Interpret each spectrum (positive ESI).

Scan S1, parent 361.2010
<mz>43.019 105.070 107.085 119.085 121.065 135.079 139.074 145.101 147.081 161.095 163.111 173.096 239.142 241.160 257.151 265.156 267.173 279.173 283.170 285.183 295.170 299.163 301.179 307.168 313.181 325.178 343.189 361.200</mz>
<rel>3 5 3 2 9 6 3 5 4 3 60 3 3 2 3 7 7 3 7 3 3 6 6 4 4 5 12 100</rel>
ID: C21H28O5, seen as [M+H]+. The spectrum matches Cortisone, CC12CCC(=O)C=C1CCC1C2C(=O)CC2(C)C1CCC2(O)C(=O)CO (MSI level 2). tR 1008 s.
Assigned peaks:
- 361.200 C21H29O5+ precursor
- 343.189 C21H27O4+
- 325.178 C21H25O3+
- 313.181 C20H25O3+
- 307.168 C21H23O2+
- 301.179 C19H25O3+ (piece *C1(O)CCC2C3CCC4=CC(=O)CCC4(C)C3C(=O)CC21C)
- 299.163 C19H23O3+
- 295.170 C20H23O2+
- 285.183 C19H25O2+
- 283.170 C19H23O2+
- 279.173 C20H23O+
- 267.173 C19H23O+
- 265.156 C19H21O+
- 241.160 C17H21O+
- 239.142 C17H19O+
- 173.096 C12H13O+
- 163.111 C11H15O+
- 161.095 C11H13O+
- 147.081 C10H11O+
- 145.101 C11H13+
- 139.074 C8H11O2+
- 135.079 C9H11O+
- 121.065 C8H9O+
- 119.085 C9H11+
- 107.085 C8H11+
- 105.070 C8H9+

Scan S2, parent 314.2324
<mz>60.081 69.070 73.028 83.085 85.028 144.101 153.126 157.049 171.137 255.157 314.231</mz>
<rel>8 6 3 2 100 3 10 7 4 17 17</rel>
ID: Composition C17H32NO4+; not identified further. (p = 1.00). tR 1024 s.
Assigned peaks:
- 314.231 C17H32NO4+ precursor
- 255.157 C14H23O4+
- 171.137 C10H19O2+
- 157.049 C7H9O4+
- 153.126 C10H17O+
- 85.028 C4H5O2+
- 69.070 C5H9+
- 60.081 C3H10N+

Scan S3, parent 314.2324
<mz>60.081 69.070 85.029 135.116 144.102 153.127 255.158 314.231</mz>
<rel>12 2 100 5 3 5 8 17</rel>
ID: Composition C17H32NO4+; not identified further. (p = 1.00). tR 1057 s.
Assigned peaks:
- 314.231 C17H32NO4+ precursor
- 255.158 C14H23O4+
- 153.127 C10H17O+
- 135.116 C10H15+
- 85.029 C4H5O2+
- 60.081 C3H10N+

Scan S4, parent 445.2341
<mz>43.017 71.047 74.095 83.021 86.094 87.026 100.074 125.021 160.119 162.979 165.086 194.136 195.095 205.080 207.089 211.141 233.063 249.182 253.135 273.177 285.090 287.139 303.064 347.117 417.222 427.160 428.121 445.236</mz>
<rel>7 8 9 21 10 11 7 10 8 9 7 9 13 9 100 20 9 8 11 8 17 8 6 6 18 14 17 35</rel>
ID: Not annotated. tR 1033 s.

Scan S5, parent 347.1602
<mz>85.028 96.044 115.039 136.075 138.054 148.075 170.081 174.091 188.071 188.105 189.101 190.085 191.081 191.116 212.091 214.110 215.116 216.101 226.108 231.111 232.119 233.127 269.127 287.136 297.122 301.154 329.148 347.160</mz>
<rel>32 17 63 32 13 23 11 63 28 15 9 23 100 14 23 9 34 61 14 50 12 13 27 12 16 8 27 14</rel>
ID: Ion formula probably C18H23N2O5+. (p = 0.75). tR 1015 s.
Assigned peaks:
- 347.160 C18H23N2O5+ precursor
- 329.148 C18H21N2O4+
- 301.154 C17H21N2O3+
- 297.122 C17H17N2O3+
- 269.127 C16H17N2O2+
- 233.127 C13H17N2O2+
- 232.119 C10H18NO5+
- 231.111 C13H15N2O2+
- 226.108 C11H16NO4+
- 216.101 C13H14NO2+
- 215.116 C13H15N2O+
- 212.091 C10H14NO4+
- 191.081 C10H11N2O2+
- 190.085 C11H12NO2+
- 189.101 C11H13N2O+
- 188.071 C11H10NO2+
- 174.091 C11H12NO+
- 170.081 C8H12NO3+
- 148.075 C9H10NO+
- 138.054 C7H8NO2+
- 136.075 C8H10NO+
- 115.039 C5H7O3+
- 96.044 C5H6NO+
- 85.028 C4H5O2+

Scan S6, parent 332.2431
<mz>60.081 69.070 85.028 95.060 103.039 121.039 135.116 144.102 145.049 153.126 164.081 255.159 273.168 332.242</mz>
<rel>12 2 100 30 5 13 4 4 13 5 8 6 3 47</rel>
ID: acylcarnitine; CAR 10:0;O; C17H33NO5; [M+H]+. Only the carbons, unsaturation and extra oxygens of the chain are known. tR 984 s.
Assigned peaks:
- 332.242 C17H34NO5+ precursor
- 255.159 C14H23O4+
- 153.126 C10H17O+
- 145.049 C6H9O4+
- 144.102 C7H14NO2+
- 103.039 C4H7O3+
- 85.028 C4H5O2+
- 60.081 C3H10N+

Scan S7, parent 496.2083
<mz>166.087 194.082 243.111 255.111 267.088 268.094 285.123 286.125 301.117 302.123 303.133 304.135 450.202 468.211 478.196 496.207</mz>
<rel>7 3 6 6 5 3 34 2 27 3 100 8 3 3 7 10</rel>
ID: No annotation. tR 1051 s.

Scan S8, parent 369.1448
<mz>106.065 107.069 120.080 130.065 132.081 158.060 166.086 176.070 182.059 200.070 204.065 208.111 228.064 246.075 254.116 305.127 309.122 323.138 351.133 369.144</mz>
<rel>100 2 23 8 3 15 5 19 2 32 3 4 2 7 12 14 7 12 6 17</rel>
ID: Likely formula C20H20N2O5 ([M+H]+, ion C20H21N2O5+). (p = 0.99). tR 1005 s.
Possible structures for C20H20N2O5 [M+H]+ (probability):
- O=C(O)CC(N=Cc1ccccc1)C(=O)NC(Cc1ccccc1)C(=O)O (in silico), p=0.13
- O=C(O)CC1NC(c2ccccc2)N(C(Cc2ccccc2)C(=O)O)C1=O (in silico), p=0.05
- something else, p=0.82
Assigned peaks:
- 369.144 C20H21N2O5+ precursor
- 351.133 C20H19N2O4+
- 323.138 C19H19N2O3+
- 309.122 C18H17N2O3+
- 305.127 C19H17N2O2+
- 254.116 C16H16NO2+
- 246.075 C13H12NO4+
- 200.070 C12H10NO2+
- 176.070 C10H10NO2+
- 166.086 C9H12NO2+
- 158.060 C10H8NO+
- 130.065 C9H8N+
- 120.080 C8H10N+
- 106.065 C7H8N+

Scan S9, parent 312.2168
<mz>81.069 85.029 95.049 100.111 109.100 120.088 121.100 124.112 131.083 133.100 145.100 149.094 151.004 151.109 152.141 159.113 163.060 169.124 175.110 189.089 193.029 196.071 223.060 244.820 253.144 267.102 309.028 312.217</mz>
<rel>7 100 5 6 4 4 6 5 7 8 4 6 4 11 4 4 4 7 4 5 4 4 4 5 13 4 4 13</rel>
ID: [M+H]+ of CAR 10:2, C17H29NO4 (rule-based lipid annotation). tR 1029 s.
Assigned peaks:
- 312.217 C17H30NO4+ precursor
- 253.144 C14H21O4+
- 124.112 C8H14N+
- 121.100 C9H13+
- 109.100 C8H13+
- 100.111 C6H14N+
- 95.049 C6H7O+
- 85.029 C4H5O2+
- 81.069 C6H9+

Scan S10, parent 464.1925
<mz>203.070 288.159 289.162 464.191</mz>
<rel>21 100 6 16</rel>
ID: Likely formula C23H29NO9 ([M+H]+, ion C23H30NO9+). Likely class: Organooxygen compounds. (p = 0.96). tR 993 s.
Possible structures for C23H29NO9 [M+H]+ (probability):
- COc1cc(C=CC=CC(=O)N2CCCCC2)ccc1OC1OC(C(=O)O)C(O)C(O)C1O (in silico), p=0.20
- something else, p=0.80
Assigned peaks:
- 464.191 C23H30NO9+ precursor
- 288.159 C17H22NO3+
- 203.070 C12H11O3+

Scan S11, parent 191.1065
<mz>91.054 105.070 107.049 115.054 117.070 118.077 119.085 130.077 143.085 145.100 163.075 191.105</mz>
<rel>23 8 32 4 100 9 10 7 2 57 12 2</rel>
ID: Composition C12H15O2+; not identified further. Possibly formed in the source. (p = 1.00). tR 980 s.
Assigned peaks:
- 191.105 C12H15O2+ precursor
- 163.075 C10H11O2+
- 145.100 C11H13+
- 119.085 C9H11+
- 117.070 C9H9+
- 115.054 C9H7+
- 107.049 C7H7O+
- 105.070 C8H9+
- 91.054 C7H7+

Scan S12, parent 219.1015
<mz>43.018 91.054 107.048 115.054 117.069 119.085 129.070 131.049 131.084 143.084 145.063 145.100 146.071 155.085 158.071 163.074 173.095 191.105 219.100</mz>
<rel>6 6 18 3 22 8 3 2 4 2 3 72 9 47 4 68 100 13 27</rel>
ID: Composition C13H15O3+; not identified further. Likely class: Phenylpropanoic acids. (p = 1.00). tR 982 s.
Assigned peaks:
- 219.100 C13H15O3+ precursor
- 173.095 C12H13O+
- 163.074 C10H11O2+
- 155.085 C12H11+
- 145.100 C11H13+
- 119.085 C9H11+
- 117.069 C9H9+
- 107.048 C7H7O+
- 91.054 C7H7+
- 43.018 C2H3O+

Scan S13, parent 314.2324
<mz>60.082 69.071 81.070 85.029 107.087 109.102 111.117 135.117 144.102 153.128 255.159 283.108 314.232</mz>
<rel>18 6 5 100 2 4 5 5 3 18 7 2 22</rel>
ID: [M+H]+ of CAR 10:1, C17H31NO4 (rule-based lipid annotation). tR 987 s.
Assigned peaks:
- 314.232 C17H32NO4+ precursor
- 255.159 C14H23O4+
- 153.128 C10H17O+
- 135.117 C10H15+
- 111.117 C8H15+
- 85.029 C4H5O2+
- 81.070 C6H9+
- 69.071 C5H9+

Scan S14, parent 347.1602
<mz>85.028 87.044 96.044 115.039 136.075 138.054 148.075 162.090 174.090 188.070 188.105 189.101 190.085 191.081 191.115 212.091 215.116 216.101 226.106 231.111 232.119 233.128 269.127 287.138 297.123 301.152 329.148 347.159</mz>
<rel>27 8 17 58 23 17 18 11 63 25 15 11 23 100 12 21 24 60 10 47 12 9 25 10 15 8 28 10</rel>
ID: Ion formula probably C18H23N2O5+. (p = 0.75). tR 1015 s.
Assigned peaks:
- 347.159 C18H23N2O5+ precursor
- 329.148 C18H21N2O4+
- 297.123 C17H17N2O3+
- 287.138 C16H19N2O3+
- 269.127 C16H17N2O2+
- 233.128 C13H17N2O2+
- 232.119 C13H16N2O2+•
- 231.111 C13H15N2O2+
- 226.106 C11H16NO4+
- 216.101 C13H14NO2+
- 212.091 C10H14NO4+
- 191.081 C10H11N2O2+
- 190.085 C11H12NO2+
- 189.101 C11H13N2O+
- 188.070 C11H10NO2+
- 174.090 C11H12NO+
- 162.090 C10H12NO+
- 148.075 C9H10NO+
- 138.054 C7H8NO2+
- 136.075 C8H10NO+
- 115.039 C5H7O3+
- 96.044 C5H6NO+
- 87.044 C4H7O2+
- 85.028 C4H5O2+

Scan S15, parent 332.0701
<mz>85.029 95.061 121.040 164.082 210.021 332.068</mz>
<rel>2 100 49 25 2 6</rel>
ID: [M+H]+ of Piroxicam (C15H13N3O4S); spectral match. CN1C(C(O)=Nc2ccccn2)=C(O)c2ccccc2S1(=O)=O The isomer COC(=O)Nc1nc2ccc(S(=O)(=O)c3ccccc3)cc2[nH]1 fits about as well. tR 990 s.
Assigned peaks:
- 332.068 C15H14N3O4S+ precursor
- 210.021 C9H8NO3S+
- 164.082 C8H10N3O+
- 121.040 C6H5N2O+
- 95.061 C5H7N2+

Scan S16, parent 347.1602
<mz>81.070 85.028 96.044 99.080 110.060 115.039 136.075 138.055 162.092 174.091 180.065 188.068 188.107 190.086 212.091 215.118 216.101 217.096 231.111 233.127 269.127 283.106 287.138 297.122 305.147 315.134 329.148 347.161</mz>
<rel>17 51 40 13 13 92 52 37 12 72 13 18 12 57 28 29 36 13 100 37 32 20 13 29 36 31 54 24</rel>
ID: Likely formula C18H22N2O5 ([M+H]+, ion C18H23N2O5+). (p = 0.86). tR 1046 s.
Assigned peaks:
- 347.161 C18H23N2O5+ precursor
- 329.148 C18H21N2O4+
- 315.134 C17H19N2O4+
- 305.147 C16H21N2O4+
- 297.122 C17H17N2O3+
- 287.138 C16H19N2O3+
- 283.106 C16H15N2O3+
- 269.127 C16H17N2O2+
- 233.127 C13H17N2O2+
- 231.111 C13H15N2O2+
- 217.096 C12H13N2O2+
- 216.101 C13H14NO2+
- 215.118 C13H15N2O+
- 212.091 C10H14NO4+
- 190.086 C11H12NO2+
- 188.107 C12H14NO+
- 180.065 C9H10NO3+
- 174.091 C11H12NO+
- 162.092 C10H12NO+
- 138.055 C7H8NO2+
- 136.075 C8H10NO+
- 115.039 C5H7O3+
- 110.060 C6H8NO+
- 99.080 C6H11O+
- 96.044 C5H6NO+
- 85.028 C4H5O2+
- 81.070 C6H9+

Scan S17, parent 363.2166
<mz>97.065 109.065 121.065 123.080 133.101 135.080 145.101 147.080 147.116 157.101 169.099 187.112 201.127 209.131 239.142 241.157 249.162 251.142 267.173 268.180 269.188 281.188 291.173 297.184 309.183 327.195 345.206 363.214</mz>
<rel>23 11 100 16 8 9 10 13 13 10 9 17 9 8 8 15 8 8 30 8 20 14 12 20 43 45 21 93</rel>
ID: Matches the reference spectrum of Hydrocortisone. Formula C21H30O5, ion [M+H]+, structure CC12CCC(=O)C=C1CCC1C2C(O)CC2(C)C1CCC2(O)C(=O)CO. tR 1032 s.
Assigned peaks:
- 363.214 C21H31O5+ precursor
- 345.206 C21H29O4+
- 327.195 C21H27O3+
- 309.183 C21H25O2+
- 297.184 C20H25O2+
- 291.173 C21H23O+
- 281.188 C20H25O+
- 269.188 C19H25O+
- 267.173 C19H23O+
- 251.142 C18H19O+
- 249.162 C19H21+
- 201.127 C14H17O+
- 187.112 C13H15O+
- 157.101 C12H13+
- 147.116 C11H15+
- 147.080 C10H11O+
- 145.101 C11H13+
- 135.080 C9H11O+
- 123.080 C8H11O+
- 121.065 C8H9O+
- 109.065 C7H9O+
- 97.065 C6H9O+

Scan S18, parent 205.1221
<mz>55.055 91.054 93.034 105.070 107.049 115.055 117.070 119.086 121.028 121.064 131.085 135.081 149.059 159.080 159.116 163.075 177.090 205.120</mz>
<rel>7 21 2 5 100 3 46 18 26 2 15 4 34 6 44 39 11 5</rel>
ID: Composition C13H17O2+; not identified further. (p = 1.00). tR 1046 s.
Assigned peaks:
- 205.120 C13H17O2+ precursor
- 177.090 C11H13O2+
- 163.075 C10H11O2+
- 159.116 C12H15+
- 159.080 C11H11O+
- 149.059 C9H9O2+
- 135.081 C9H11O+
- 131.085 C10H11+
- 121.028 C7H5O2+
- 119.086 C9H11+
- 117.070 C9H9+
- 107.049 C7H7O+
- 105.070 C8H9+
- 91.054 C7H7+
- 55.055 C4H7+

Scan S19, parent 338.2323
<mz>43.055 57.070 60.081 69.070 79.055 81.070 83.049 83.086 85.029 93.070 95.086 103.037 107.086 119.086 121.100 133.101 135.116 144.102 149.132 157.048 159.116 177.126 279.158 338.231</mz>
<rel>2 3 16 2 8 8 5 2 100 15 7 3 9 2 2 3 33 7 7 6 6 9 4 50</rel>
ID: CAR 12:3, C19H31NO4, [M+H]+; acylcarnitine by its class-specific fragments. tR 1044 s.
Assigned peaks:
- 338.231 C19H32NO4+ precursor
- 279.158 C16H23O4+
- 177.126 C12H17O+
- 159.116 C12H15+
- 157.048 C7H9O4+
- 149.132 C11H17+
- 144.102 C7H14NO2+
- 135.116 C10H15+
- 107.086 C8H11+
- 95.086 C7H11+
- 93.070 C7H9+
- 85.029 C4H5O2+
- 83.049 C5H7O+
- 81.070 C6H9+
- 79.055 C6H7+
- 60.081 C3H10N+

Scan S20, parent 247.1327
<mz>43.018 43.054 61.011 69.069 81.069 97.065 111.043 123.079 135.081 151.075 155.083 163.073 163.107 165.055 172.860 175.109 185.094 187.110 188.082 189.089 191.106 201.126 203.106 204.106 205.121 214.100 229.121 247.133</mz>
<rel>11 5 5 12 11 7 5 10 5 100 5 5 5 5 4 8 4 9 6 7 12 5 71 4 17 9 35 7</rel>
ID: Composition C15H19O3+; not identified further. Likely class: Benzopyrans. (p = 1.00). tR 1066 s.
Assigned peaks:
- 247.133 C15H19O3+ precursor
- 229.121 C15H17O2+
- 205.121 C13H17O2+
- 203.106 C13H15O2+
- 201.126 C14H17O+
- 191.106 C12H15O2+
- 165.055 C9H9O3+
- 151.075 C9H11O2+
- 135.081 C9H11O+
- 123.079 C8H11O+
- 111.043 C6H7O2+
- 97.065 C6H9O+
- 81.069 C6H9+
- 69.069 C5H9+
- 43.054 C3H7+
- 43.018 C2H3O+

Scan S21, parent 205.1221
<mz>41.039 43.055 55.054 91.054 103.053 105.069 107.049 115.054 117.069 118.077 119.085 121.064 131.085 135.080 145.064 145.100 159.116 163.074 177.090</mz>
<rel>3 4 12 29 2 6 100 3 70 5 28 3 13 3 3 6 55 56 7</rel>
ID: Composition C13H17O2+; not identified further. (p = 1.00). tR 981 s.
Assigned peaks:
- 177.090 C11H13O2+
- 163.074 C10H11O2+
- 159.116 C12H15+
- 145.100 C11H13+
- 131.085 C10H11+
- 119.085 C9H11+
- 117.069 C9H9+
- 107.049 C7H7O+
- 105.069 C8H9+
- 91.054 C7H7+
- 55.054 C4H7+
- 43.055 C3H7+

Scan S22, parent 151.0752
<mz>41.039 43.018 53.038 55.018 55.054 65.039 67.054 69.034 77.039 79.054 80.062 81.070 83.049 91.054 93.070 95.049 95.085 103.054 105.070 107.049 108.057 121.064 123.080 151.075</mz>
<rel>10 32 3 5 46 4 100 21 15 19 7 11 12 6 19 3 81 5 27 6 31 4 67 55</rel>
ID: Composition C9H11O2+; not identified further. (p = 1.00). tR 1065 s.
Assigned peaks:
- 151.075 C9H11O2+ precursor
- 123.080 C8H11O+
- 121.064 C8H9O+
- 108.057 C7H8O+•
- 107.049 C7H7O+
- 105.070 C8H9+
- 103.054 C8H7+
- 95.085 C7H11+
- 93.070 C7H9+
- 91.054 C7H7+
- 83.049 C5H7O+
- 81.070 C6H9+
- 79.054 C6H7+
- 77.039 C6H5+
- 69.034 C4H5O+
- 67.054 C5H7+
- 55.054 C4H7+
- 55.018 C3H3O+
- 43.018 C2H3O+
- 41.039 C3H5+

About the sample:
Organism: Homo sapiens
Instrument: 6545 Q-TOF LC/MS
Project: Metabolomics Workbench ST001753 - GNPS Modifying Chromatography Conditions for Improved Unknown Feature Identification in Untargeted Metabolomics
Tags: GNPS
